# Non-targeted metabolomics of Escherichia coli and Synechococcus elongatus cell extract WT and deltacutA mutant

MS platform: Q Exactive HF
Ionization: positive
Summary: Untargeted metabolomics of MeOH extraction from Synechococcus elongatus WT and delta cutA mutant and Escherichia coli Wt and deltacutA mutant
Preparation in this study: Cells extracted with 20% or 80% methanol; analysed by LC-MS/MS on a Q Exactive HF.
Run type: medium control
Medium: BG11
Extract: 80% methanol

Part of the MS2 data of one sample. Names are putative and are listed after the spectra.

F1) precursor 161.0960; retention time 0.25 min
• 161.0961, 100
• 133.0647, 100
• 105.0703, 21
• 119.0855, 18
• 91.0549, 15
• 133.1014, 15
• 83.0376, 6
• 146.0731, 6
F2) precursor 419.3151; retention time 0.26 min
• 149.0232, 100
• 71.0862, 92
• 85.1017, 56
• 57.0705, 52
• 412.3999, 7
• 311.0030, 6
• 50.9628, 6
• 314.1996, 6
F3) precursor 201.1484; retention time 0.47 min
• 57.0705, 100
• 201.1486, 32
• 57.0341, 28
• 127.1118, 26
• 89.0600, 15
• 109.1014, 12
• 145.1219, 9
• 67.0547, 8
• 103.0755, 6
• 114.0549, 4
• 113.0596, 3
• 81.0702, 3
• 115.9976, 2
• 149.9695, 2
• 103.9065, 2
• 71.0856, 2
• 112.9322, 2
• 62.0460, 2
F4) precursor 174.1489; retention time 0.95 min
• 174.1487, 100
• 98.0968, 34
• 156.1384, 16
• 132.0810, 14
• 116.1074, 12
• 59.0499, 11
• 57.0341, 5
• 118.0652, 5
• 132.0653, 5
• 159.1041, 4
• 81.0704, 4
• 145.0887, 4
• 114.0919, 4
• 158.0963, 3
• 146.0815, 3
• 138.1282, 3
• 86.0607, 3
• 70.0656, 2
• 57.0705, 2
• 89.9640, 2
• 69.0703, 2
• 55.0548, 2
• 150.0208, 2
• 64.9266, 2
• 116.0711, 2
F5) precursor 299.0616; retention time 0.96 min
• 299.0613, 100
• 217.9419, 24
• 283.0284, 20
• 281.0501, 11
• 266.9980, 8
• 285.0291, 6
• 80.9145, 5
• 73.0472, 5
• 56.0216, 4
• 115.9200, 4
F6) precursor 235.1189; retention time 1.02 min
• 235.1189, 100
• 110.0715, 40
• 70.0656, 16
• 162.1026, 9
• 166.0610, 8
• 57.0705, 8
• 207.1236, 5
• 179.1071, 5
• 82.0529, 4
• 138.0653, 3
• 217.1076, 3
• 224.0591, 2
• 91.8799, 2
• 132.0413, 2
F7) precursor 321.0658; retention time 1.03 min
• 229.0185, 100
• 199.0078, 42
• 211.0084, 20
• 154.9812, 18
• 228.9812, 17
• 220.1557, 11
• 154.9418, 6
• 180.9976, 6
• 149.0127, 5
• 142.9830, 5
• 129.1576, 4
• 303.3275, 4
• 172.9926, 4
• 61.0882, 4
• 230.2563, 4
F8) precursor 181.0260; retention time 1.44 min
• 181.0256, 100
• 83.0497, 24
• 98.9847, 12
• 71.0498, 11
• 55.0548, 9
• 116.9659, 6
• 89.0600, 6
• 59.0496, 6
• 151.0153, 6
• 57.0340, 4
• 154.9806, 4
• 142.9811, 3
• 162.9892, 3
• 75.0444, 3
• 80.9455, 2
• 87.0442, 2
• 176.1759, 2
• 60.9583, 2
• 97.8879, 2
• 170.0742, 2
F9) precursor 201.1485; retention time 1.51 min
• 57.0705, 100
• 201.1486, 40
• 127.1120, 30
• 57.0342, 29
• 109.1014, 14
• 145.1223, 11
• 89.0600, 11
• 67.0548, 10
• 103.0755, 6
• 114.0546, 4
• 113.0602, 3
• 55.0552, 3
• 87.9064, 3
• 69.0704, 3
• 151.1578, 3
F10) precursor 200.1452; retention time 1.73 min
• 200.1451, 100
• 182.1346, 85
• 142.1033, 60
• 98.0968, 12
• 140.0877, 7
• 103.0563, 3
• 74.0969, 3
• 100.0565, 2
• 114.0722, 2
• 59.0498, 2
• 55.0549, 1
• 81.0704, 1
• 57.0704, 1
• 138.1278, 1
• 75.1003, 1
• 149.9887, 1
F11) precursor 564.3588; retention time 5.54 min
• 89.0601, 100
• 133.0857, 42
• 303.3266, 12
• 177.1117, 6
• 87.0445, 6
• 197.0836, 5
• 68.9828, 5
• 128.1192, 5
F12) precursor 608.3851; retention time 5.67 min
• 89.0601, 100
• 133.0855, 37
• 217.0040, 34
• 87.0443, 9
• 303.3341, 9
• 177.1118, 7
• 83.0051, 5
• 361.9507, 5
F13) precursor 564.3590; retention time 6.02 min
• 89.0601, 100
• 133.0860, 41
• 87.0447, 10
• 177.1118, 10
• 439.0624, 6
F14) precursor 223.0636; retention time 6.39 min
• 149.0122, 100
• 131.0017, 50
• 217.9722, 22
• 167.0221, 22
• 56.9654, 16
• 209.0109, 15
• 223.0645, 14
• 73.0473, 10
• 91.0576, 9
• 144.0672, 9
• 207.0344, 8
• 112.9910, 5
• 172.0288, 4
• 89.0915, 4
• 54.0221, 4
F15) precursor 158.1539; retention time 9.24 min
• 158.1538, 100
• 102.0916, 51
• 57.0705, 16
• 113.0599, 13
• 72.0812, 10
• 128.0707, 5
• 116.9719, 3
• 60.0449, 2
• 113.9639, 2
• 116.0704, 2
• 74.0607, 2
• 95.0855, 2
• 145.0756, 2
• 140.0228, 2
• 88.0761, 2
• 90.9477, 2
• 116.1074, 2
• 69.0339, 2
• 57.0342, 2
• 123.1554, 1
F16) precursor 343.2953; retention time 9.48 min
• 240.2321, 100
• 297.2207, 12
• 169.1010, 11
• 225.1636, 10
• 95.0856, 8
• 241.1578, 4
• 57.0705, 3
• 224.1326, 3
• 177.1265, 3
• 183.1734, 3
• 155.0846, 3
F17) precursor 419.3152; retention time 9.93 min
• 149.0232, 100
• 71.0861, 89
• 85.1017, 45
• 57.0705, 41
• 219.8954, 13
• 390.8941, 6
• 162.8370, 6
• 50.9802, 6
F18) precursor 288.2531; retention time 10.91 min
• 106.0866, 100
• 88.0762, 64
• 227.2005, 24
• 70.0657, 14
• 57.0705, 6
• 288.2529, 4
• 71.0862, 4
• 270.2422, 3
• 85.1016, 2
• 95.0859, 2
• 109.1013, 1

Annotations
F1 (161.0960): Composition C11H13O+; not identified further.
Annotated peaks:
- m/z 161.0961 C11H13O+ precursor
- m/z 133.1014 C10H13+ (CO lost)
- m/z 133.0647 C9H9O+ (C2H4 lost)
- m/z 119.0855 C9H11+ (C2H2O lost)
- m/z 105.0703 C8H9+ (C3H4O lost)
- m/z 91.0549 C7H7+ (C4H6O lost)
F2 (419.3151): Formula C26H42O4 ([M+H]+), rings plus double bonds: 6. No structure assigned.
Annotated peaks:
- m/z 149.0232 C8H5O3+
- m/z 85.1017 C6H13+
- m/z 71.0862 C5H11+
- m/z 57.0705 C4H9+
F3 (201.1484): Composition C11H21O3+; not identified further. (p = 1.00).
Annotated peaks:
- m/z 201.1486 C11H21O3+ precursor
- m/z 145.1219 C8H17O2+ (C3H4O lost)
- m/z 127.1118 C8H15O+ (C3H6O2 lost)
- m/z 109.1014 C8H13+ (C3H8O3 lost)
- m/z 103.0755 C5H11O2+ (C6H10O lost)
- m/z 67.0547 C5H7+
- m/z 57.0705 C4H9+
- m/z 57.0341 C3H5O+
F4 (174.1489): Composition C9H20NO2+; not identified further.
Candidates, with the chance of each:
- Triisopropanolamine, CC(O)CN(CC(C)O)CC(C)O as [M+H-H2O]+ 0.30
- 1-(2,5-dimethylmorpholin-4-yl)propan-2-ol, CC(O)CN1CC(C)OCC1C as [M+H]+ 0.05
- something else 0.65
Annotated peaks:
- m/z 174.1487 C9H20NO2+ precursor
- m/z 156.1384 C9H18NO+ (H2O lost)
- m/z 138.1282 C9H16N+ (2 H2O lost)
- m/z 116.1074 C6H14NO+ (C3H6O lost)
- m/z 116.0711 C5H10NO2+ (C4H10 lost)
- m/z 114.0919 C6H12NO+ (C3H8O lost)
- m/z 98.0968 C6H12N+ (C3H8O2 lost)
- m/z 86.0607 C4H8NO+ (C5H12O lost)
- m/z 81.0704 C6H9+ (C3H11NO2 lost)
- m/z 70.0656 C4H8N+
- m/z 69.0703 C5H9+
- m/z 59.0499 C3H7O+
- m/z 57.0705 C4H9+
- m/z 57.0341 C3H5O+
- m/z 55.0548 C4H7+
F5 (299.0616): Unknown.
F6 (235.1189): [M+H]+ of Cyclo(his-pro) (C11H14N4O2); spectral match. O=C1NC(Cc2cnc[nH]2)C(=O)N2CCCC12.
Annotated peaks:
- m/z 235.1189 C11H15N4O2+ precursor
- m/z 207.1236 C10H15N4O+ (CO lost)
- m/z 166.0610 C7H8N3O2+ (C4H7N lost)
- m/z 162.1026 C9H12N3+ (C2H3NO2 lost)
- m/z 110.0715 C5H8N3+
- m/z 70.0656 C4H8N+
F7 (321.0658): Unknown.
F8 (181.0260): Composition C5H10O5P+; not identified further.
Candidates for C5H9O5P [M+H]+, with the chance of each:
- O=P12OCC(CO)(CO1)CO2 0.30
- O=P1(O)OCC2(COC2)CO1 (in silico) 0.06
- something else 0.64
Annotated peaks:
- m/z 181.0256 C5H10O5P+ precursor
- m/z 151.0153 C4H8O4P+ (CH2O lost)
- m/z 98.9847 H4O4P+ (C5H6O lost)
- m/z 89.0600 C4H9O2+ (CHO3P lost)
- m/z 87.0442 C4H7O2+ (CH3O3P lost)
- m/z 83.0497 C5H7O+ (H3PO4 lost)
- m/z 75.0444 C3H7O2+
- m/z 71.0498 C4H7O+
- m/z 59.0496 C3H7O+
- m/z 57.0340 C3H5O+
- m/z 55.0548 C4H7+
F9 (201.1485): Composition C11H21O3+; not identified further. (p = 1.00).
Annotated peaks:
- m/z 201.1486 C11H21O3+ precursor
- m/z 145.1223 C8H17O2+ (C3H4O lost)
- m/z 127.1120 C8H15O+ (C3H6O2 lost)
- m/z 109.1014 C8H13+ (C3H8O3 lost)
- m/z 103.0755 C5H11O2+ (C6H10O lost)
- m/z 67.0548 C5H7+
- m/z 57.0705 C4H9+
- m/z 57.0342 C3H5O+
F10 (200.1452): C9H18BNO3, seen as [M+H]+. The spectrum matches Triisopropanolamine borate, CC1CN2CC(C)OB(O1)OC(C)C2 (MSI level 2).
F11 (564.3588): dodecaethylene glycol, OCCOCCOCCOCCOCCOCCOCCOCCOCCOCCOCCOCCO or a close isomer (C24H50O13, [M+NH4]+). Likely class: Organooxygen compounds. (p = 0.93).
Candidates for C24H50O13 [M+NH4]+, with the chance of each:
- dodecaethylene glycol, OCCOCCOCCOCCOCCOCCOCCOCCOCCOCCOCCOCCO 0.47
- something else 0.53
Annotated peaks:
- m/z 177.1117 C8H17O4+
- m/z 133.0857 C6H13O3+
- m/z 89.0601 C4H9O2+
- m/z 87.0445 C4H7O2+
F12 (608.3851): C26H54O14, seen as [M+NH4]+; assigned to HO-PEG13-OH, OCCOCCOCCOCCOCCOCCOCCOCCOCCOCCOCCOCCOCCO. Likely class: Organooxygen compounds.
Candidates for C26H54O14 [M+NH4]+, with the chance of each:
- HO-PEG13-OH, OCCOCCOCCOCCOCCOCCOCCOCCOCCOCCOCCOCCOCCO 0.94
- something else 0.06
Annotated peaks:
- m/z 177.1118 C8H17O4+ (*CCOCCOCCOCCO)
- m/z 133.0855 C6H13O3+ (*CCOCCOCCO)
- m/z 89.0601 C4H9O2+ (*CCOCCO)
- m/z 87.0443 C4H7O2+
F13 (564.3590): dodecaethylene glycol, OCCOCCOCCOCCOCCOCCOCCOCCOCCOCCOCCOCCO or a close isomer (C24H50O13, [M+NH4]+). Likely class: Organooxygen compounds.
Candidates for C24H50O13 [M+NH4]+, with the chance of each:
- dodecaethylene glycol, OCCOCCOCCOCCOCCOCCOCCOCCOCCOCCOCCOCCO 0.48
- something else 0.52
Annotated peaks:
- m/z 177.1118 C8H17O4+
- m/z 133.0860 C6H13O3+
- m/z 89.0601 C4H9O2+
- m/z 87.0447 C4H7O2+
F14 (223.0636): Unassigned.
F15 (158.1539): C9H20NO+; most likely C9H19NO as [M+H]+. No structure assigned.
Candidates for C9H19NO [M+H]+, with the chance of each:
- N,N-dibutylformamide, CCCCN(C=O)CCCC 0.29
- something else 0.71
Annotated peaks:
- m/z 158.1538 C9H20NO+ precursor
- m/z 102.0916 C5H12NO+ (C4H8 lost)
- m/z 95.0855 C7H11+ (C2H9NO lost)
- m/z 74.0607 C3H8NO+ (C6H12 lost)
- m/z 72.0812 C4H10N+ (C5H10O lost)
- m/z 60.0449 C2H6NO+ (C7H14 lost)
- m/z 57.0705 C4H9+
F16 (343.2953): Composition C19H39N2O3+; not identified further. (p = 1.00).
Annotated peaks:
- m/z 240.2321 C15H30NO+
- m/z 169.1010 C13H13+
- m/z 95.0856 C7H11+
F17 (419.3152): Best formula C26H42O4 as [M+H]+; not identified further.
Annotated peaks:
- m/z 149.0232 C8H5O3+
- m/z 85.1017 C6H13+
- m/z 71.0861 C5H11+
- m/z 57.0705 C4H9+
F18 (288.2531): [M+H]+ of Lauryl diethanolamide (C16H33NO3); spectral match. CCCCCCCCCCCC(=O)N(CCO)CCO Chain isomers are possible.
Annotated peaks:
- m/z 288.2529 C16H34NO3+ precursor
- m/z 227.2005 C14H27O2+ (C2H7NO lost)
- m/z 109.1013 C8H13+
- m/z 106.0866 C4H12NO2+
- m/z 95.0859 C7H11+
- m/z 88.0762 C4H10NO+
- m/z 85.1016 C6H13+
- m/z 71.0862 C5H11+
- m/z 70.0657 C4H8N+
- m/z 57.0705 C4H9+
